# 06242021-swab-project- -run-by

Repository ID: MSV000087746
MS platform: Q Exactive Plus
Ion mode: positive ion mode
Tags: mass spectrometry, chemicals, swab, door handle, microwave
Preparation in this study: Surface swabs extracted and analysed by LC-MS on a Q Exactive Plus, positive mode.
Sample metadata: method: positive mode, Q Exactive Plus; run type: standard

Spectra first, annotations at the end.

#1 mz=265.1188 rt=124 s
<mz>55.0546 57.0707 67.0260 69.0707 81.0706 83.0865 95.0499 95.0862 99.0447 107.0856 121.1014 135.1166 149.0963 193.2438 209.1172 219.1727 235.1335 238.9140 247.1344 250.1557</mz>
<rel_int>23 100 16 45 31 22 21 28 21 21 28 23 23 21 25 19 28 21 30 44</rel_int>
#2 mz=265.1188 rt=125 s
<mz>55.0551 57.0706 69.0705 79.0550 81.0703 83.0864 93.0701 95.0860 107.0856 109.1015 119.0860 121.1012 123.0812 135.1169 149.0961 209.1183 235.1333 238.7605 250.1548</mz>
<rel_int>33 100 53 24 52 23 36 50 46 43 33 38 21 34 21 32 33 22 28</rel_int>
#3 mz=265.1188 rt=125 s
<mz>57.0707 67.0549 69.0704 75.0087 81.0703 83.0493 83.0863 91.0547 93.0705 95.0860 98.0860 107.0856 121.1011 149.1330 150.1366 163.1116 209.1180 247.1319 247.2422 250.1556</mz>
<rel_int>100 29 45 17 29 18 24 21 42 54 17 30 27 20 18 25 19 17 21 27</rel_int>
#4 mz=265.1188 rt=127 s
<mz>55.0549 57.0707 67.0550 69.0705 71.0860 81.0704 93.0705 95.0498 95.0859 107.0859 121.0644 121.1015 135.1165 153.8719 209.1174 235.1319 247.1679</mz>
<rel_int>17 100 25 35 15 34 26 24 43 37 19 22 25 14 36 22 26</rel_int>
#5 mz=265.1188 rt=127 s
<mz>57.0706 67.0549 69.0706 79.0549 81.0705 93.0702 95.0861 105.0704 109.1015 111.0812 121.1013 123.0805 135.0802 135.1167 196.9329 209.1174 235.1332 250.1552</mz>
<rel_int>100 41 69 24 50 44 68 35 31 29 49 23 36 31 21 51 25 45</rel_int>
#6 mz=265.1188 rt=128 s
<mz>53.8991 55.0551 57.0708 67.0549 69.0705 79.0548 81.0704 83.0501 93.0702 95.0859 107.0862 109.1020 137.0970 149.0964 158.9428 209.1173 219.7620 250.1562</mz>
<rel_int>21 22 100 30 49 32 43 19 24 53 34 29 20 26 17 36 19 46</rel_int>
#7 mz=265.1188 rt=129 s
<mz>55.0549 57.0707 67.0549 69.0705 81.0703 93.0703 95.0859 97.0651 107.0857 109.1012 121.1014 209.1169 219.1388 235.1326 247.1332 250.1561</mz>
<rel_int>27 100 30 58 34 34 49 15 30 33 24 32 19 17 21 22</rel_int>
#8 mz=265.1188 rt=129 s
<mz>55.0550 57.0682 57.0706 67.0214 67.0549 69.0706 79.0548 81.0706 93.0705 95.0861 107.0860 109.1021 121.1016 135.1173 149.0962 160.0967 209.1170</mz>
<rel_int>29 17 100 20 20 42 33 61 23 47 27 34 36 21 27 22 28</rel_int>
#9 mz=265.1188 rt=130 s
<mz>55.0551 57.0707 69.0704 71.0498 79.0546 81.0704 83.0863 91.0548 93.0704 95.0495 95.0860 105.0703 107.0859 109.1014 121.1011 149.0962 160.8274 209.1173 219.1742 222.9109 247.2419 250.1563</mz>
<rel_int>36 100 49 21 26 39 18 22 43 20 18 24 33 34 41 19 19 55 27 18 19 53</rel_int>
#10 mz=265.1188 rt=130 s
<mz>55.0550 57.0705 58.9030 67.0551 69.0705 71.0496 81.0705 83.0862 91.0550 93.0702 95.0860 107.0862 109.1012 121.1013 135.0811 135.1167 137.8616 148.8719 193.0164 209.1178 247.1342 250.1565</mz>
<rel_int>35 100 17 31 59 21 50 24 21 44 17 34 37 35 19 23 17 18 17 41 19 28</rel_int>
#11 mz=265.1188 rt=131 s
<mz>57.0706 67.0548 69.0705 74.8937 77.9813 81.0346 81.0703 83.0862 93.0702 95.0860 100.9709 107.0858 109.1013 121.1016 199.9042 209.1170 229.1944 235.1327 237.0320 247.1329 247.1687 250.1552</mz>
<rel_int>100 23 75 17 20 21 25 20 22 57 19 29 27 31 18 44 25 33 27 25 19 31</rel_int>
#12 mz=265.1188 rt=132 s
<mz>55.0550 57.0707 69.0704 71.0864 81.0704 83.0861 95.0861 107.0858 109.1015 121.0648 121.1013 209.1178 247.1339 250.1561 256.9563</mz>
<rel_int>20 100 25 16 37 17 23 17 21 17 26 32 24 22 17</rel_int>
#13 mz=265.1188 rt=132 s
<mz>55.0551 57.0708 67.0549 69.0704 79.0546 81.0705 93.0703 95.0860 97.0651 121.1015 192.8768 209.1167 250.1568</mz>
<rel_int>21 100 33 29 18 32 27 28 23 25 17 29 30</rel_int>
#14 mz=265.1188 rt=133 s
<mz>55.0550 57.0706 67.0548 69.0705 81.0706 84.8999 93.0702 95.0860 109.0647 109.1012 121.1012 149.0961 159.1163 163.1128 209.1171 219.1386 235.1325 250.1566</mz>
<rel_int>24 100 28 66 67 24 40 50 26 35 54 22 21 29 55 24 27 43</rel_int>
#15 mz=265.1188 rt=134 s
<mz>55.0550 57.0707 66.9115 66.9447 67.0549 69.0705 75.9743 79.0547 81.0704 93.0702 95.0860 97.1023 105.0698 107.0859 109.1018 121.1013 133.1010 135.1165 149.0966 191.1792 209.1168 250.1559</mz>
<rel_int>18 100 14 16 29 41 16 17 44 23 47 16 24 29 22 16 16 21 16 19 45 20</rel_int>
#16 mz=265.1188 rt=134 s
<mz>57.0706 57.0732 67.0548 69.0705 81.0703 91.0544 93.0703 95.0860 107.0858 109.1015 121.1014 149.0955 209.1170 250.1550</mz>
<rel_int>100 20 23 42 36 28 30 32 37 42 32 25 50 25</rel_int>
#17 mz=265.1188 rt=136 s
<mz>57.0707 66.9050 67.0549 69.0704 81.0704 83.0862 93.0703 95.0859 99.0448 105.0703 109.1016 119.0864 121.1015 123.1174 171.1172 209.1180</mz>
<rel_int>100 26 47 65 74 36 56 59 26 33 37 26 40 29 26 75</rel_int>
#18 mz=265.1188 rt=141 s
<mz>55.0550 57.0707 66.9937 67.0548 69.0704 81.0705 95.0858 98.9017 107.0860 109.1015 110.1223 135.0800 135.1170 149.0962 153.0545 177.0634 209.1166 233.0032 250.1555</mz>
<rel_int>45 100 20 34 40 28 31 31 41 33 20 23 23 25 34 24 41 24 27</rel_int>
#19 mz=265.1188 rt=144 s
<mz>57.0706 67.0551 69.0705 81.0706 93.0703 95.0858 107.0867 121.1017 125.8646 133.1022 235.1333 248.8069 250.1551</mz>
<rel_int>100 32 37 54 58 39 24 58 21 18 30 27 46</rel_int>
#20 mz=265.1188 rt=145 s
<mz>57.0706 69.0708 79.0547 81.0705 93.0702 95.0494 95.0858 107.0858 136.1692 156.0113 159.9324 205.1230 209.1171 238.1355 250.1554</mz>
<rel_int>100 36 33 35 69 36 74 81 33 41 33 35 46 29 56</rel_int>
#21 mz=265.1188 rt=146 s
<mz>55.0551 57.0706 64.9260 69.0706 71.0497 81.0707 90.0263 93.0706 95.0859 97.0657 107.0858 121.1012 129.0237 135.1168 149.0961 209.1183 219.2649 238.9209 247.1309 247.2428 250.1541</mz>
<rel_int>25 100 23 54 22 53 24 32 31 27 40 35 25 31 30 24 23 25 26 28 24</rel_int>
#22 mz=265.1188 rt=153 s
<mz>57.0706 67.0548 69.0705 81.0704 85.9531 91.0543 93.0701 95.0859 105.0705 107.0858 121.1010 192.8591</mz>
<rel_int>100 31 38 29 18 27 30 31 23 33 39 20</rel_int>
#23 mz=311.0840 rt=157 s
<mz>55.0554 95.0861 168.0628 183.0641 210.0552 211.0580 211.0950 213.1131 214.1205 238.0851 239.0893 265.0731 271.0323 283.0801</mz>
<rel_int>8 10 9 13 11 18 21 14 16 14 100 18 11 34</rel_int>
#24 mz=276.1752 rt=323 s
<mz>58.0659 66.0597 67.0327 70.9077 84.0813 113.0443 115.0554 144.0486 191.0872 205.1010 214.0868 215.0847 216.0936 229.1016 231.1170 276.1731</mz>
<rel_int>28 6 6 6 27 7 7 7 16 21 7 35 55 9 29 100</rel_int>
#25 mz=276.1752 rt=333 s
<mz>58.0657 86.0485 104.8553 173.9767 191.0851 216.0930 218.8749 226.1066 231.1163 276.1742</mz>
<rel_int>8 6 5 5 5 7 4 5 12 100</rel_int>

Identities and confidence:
1 (265.1188): Composition C13H17N2O4+; not identified further.
Annotated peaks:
  209.1172: C12H17O3+
  149.0963: C10H13O+
  135.1166: C10H15+
  121.1014: C9H13+
  107.0856: C8H11+
  99.0447: C5H7O2+
  95.0862: C7H11+
  95.0499: C6H7O+
  83.0865: C6H11+
  81.0706: C6H9+
  69.0707: C5H9+
  57.0707: C4H9+
  55.0546: C4H7+
2 (265.1188): Composition C13H17N2O4+; not identified further.
Annotated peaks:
  209.1183: C12H17O3+
  149.0961: C10H13O+
  135.1169: C10H15+
  123.0812: C8H11O+
  121.1012: C9H13+
  119.0860: C9H11+
  109.1015: C8H13+
  107.0856: C8H11+
  95.0860: C7H11+
  93.0701: C7H9+
  83.0864: C6H11+
  81.0703: C6H9+
  79.0550: C6H7+
  69.0705: C5H9+
  57.0706: C4H9+
  55.0551: C4H7+
3 (265.1188): Composition C13H17N2O4+; not identified further.
Annotated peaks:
  209.1180: C12H17O3+
  163.1116: C11H15O+
  149.1330: C11H17+
  121.1011: C9H13+
  107.0856: C8H11+
  95.0860: C7H11+
  93.0705: C7H9+
  91.0547: C7H7+
  83.0863: C6H11+
  83.0493: C5H7O+
  81.0703: C6H9+
  69.0704: C5H9+
  67.0549: C5H7+
  57.0707: C4H9+
4 (265.1188): Composition C13H17N2O4+; not identified further.
Annotated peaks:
  209.1174: C12H17O3+
  135.1165: C10H15+
  121.1015: C9H13+
  121.0644: C8H9O+
  107.0859: C8H11+
  95.0859: C7H11+
  95.0498: C6H7O+
  93.0705: C7H9+
  81.0704: C6H9+
  71.0860: C5H11+
  69.0705: C5H9+
  67.0550: C5H7+
  57.0707: C4H9+
  55.0549: C4H7+
5 (265.1188): Composition C13H17N2O4+; not identified further.
Annotated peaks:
  209.1174: C12H17O3+
  135.1167: C10H15+
  135.0802: C9H11O+
  123.0805: C8H11O+
  121.1013: C9H13+
  111.0812: C7H11O+
  109.1015: C8H13+
  105.0704: C8H9+
  95.0861: C7H11+
  93.0702: C7H9+
  81.0705: C6H9+
  79.0549: C6H7+
  69.0706: C5H9+
  67.0549: C5H7+
  57.0706: C4H9+
6 (265.1188): Composition C13H17N2O4+; not identified further.
Annotated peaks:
  209.1173: C12H17O3+
  149.0964: C10H13O+
  137.0970: C9H13O+
  109.1020: C8H13+
  107.0862: C8H11+
  95.0859: C7H11+
  93.0702: C7H9+
  83.0501: C5H7O+
  81.0704: C6H9+
  79.0548: C6H7+
  69.0705: C5H9+
  67.0549: C5H7+
  57.0708: C4H9+
  55.0551: C4H7+
7 (265.1188): Composition C13H17N2O4+; not identified further.
Annotated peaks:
  209.1169: C12H17O3+
  121.1014: C9H13+
  109.1012: C8H13+
  107.0857: C8H11+
  97.0651: C6H9O+
  95.0859: C7H11+
  93.0703: C7H9+
  81.0703: C6H9+
  69.0705: C5H9+
  67.0549: C5H7+
  57.0707: C4H9+
  55.0549: C4H7+
8 (265.1188): Composition C13H17N2O4+; not identified further.
Annotated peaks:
  209.1170: C12H17O3+
  160.0967: C7H14NO3+
  149.0962: C10H13O+
  135.1173: C10H15+
  121.1016: C9H13+
  109.1021: C8H13+
  107.0860: C8H11+
  95.0861: C7H11+
  93.0705: C7H9+
  81.0706: C6H9+
  79.0548: C6H7+
  69.0706: C5H9+
  67.0549: C5H7+
  57.0706: C4H9+
  55.0550: C4H7+
9 (265.1188): Composition C13H17N2O4+; not identified further.
Annotated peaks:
  209.1173: C12H17O3+
  149.0962: C10H13O+
  121.1011: C9H13+
  109.1014: C8H13+
  107.0859: C8H11+
  105.0703: C8H9+
  95.0860: C7H11+
  95.0495: C6H7O+
  93.0704: C7H9+
  91.0548: C7H7+
  83.0863: C6H11+
  81.0704: C6H9+
  79.0546: C6H7+
  71.0498: C4H7O+
  69.0704: C5H9+
  57.0707: C4H9+
  55.0551: C4H7+
10 (265.1188): Composition C13H17N2O4+; not identified further.
Annotated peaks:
  209.1178: C12H17O3+
  135.1167: C10H15+
  135.0811: C9H11O+
  121.1013: C9H13+
  109.1012: C8H13+
  107.0862: C8H11+
  95.0860: C7H11+
  93.0702: C7H9+
  91.0550: C7H7+
  83.0862: C6H11+
  81.0705: C6H9+
  71.0496: C4H7O+
  69.0705: C5H9+
  67.0551: C5H7+
  57.0705: C4H9+
  55.0550: C4H7+
11 (265.1188): Composition C13H17N2O4+; not identified further.
Annotated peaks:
  209.1170: C12H17O3+
  121.1016: C9H13+
  109.1013: C8H13+
  107.0858: C8H11+
  95.0860: C7H11+
  93.0702: C7H9+
  83.0862: C6H11+
  81.0703: C6H9+
  69.0705: C5H9+
  67.0548: C5H7+
  57.0706: C4H9+
12 (265.1188): Composition C13H17N2O4+; not identified further.
Annotated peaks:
  209.1178: C12H17O3+
  121.1013: C9H13+
  121.0648: C8H9O+
  109.1015: C8H13+
  107.0858: C8H11+
  95.0861: C7H11+
  83.0861: C6H11+
  81.0704: C6H9+
  71.0864: C5H11+
  69.0704: C5H9+
  57.0707: C4H9+
  55.0550: C4H7+
13 (265.1188): Composition C13H17N2O4+; not identified further.
Annotated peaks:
  209.1167: C12H17O3+
  121.1015: C9H13+
  97.0651: C6H9O+
  95.0860: C7H11+
  93.0703: C7H9+
  81.0705: C6H9+
  79.0546: C6H7+
  69.0704: C5H9+
  67.0549: C5H7+
  57.0708: C4H9+
  55.0551: C4H7+
14 (265.1188): Composition C13H17N2O4+; not identified further.
Annotated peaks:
  209.1171: C12H17O3+
  163.1128: C11H15O+
  159.1163: C12H15+
  149.0961: C10H13O+
  121.1012: C9H13+
  109.1012: C8H13+
  109.0647: C7H9O+
  95.0860: C7H11+
  93.0702: C7H9+
  81.0706: C6H9+
  69.0705: C5H9+
  67.0548: C5H7+
  57.0706: C4H9+
  55.0550: C4H7+
15 (265.1188): Composition C13H17N2O4+; not identified further.
Annotated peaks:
  209.1168: C12H17O3+
  149.0966: C10H13O+
  135.1165: C10H15+
  133.1010: C10H13+
  121.1013: C9H13+
  109.1018: C8H13+
  107.0859: C8H11+
  105.0698: C8H9+
  95.0860: C7H11+
  93.0702: C7H9+
  81.0704: C6H9+
  79.0547: C6H7+
  69.0705: C5H9+
  67.0549: C5H7+
  57.0707: C4H9+
  55.0550: C4H7+
16 (265.1188): Composition C13H17N2O4+; not identified further.
Annotated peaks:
  209.1170: C12H17O3+
  149.0955: C10H13O+
  121.1014: C9H13+
  109.1015: C8H13+
  107.0858: C8H11+
  95.0860: C7H11+
  93.0703: C7H9+
  91.0544: C7H7+
  81.0703: C6H9+
  69.0705: C5H9+
  67.0548: C5H7+
  57.0706: C4H9+
17 (265.1188): Composition C13H17N2O4+; not identified further.
Annotated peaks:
  209.1180: C12H17O3+
  123.1174: C9H15+
  121.1015: C9H13+
  119.0864: C9H11+
  109.1016: C8H13+
  105.0703: C8H9+
  99.0448: C5H7O2+
  95.0859: C7H11+
  93.0703: C7H9+
  83.0862: C6H11+
  81.0704: C6H9+
  69.0704: C5H9+
  67.0549: C5H7+
  57.0707: C4H9+
18 (265.1188): Composition C13H17N2O4+; not identified further.
Annotated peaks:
  209.1166: C12H17O3+
  153.0545: C8H9O3+
  149.0962: C10H13O+
  135.1170: C10H15+
  135.0800: C9H11O+
  109.1015: C8H13+
  107.0860: C8H11+
  95.0858: C7H11+
  81.0705: C6H9+
  69.0704: C5H9+
  67.0548: C5H7+
  57.0707: C4H9+
  55.0550: C4H7+
19 (265.1188): Composition C13H17N2O4+; not identified further.
Annotated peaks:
  133.1022: C10H13+
  121.1017: C9H13+
  95.0858: C7H11+
  93.0703: C7H9+
  81.0706: C6H9+
  69.0705: C5H9+
  67.0551: C5H7+
  57.0706: C4H9+
20 (265.1188): Composition C13H17N2O4+; not identified further.
Annotated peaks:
  209.1171: C12H17O3+
  107.0858: C8H11+
  95.0858: C7H11+
  95.0494: C6H7O+
  93.0702: C7H9+
  81.0705: C6H9+
  79.0547: C6H7+
  69.0708: C5H9+
  57.0706: C4H9+
21 (265.1188): Composition C13H17N2O4+; not identified further.
Annotated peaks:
  209.1183: C12H17O3+
  149.0961: C10H13O+
  135.1168: C10H15+
  121.1012: C9H13+
  107.0858: C8H11+
  97.0657: C6H9O+
  95.0859: C7H11+
  93.0706: C7H9+
  81.0707: C6H9+
  71.0497: C4H7O+
  69.0706: C5H9+
  57.0706: C4H9+
  55.0551: C4H7+
22 (265.1188): Composition C13H17N2O4+; not identified further.
Annotated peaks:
  121.1010: C9H13+
  107.0858: C8H11+
  105.0705: C8H9+
  95.0859: C7H11+
  93.0701: C7H9+
  91.0543: C7H7+
  81.0704: C6H9+
  69.0705: C5H9+
  67.0548: C5H7+
  57.0706: C4H9+
23 (311.0840): Unknown.
24 (276.1752): No confident match or formula.
25 (276.1752): C20H22N+; most likely C20H21N as [M+H]+. No structure assigned.
Annotated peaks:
  276.1742: precursor
  231.1163: C18H15+
  216.0930: C17H12+•
  191.0851: C15H11+
  58.0657: C3H8N+
Ranked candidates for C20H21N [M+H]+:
  cyclobenzaprine, CN(C)CCC=C1c2ccccc2C=Cc2ccccc21: 45%
  not listed: 55%
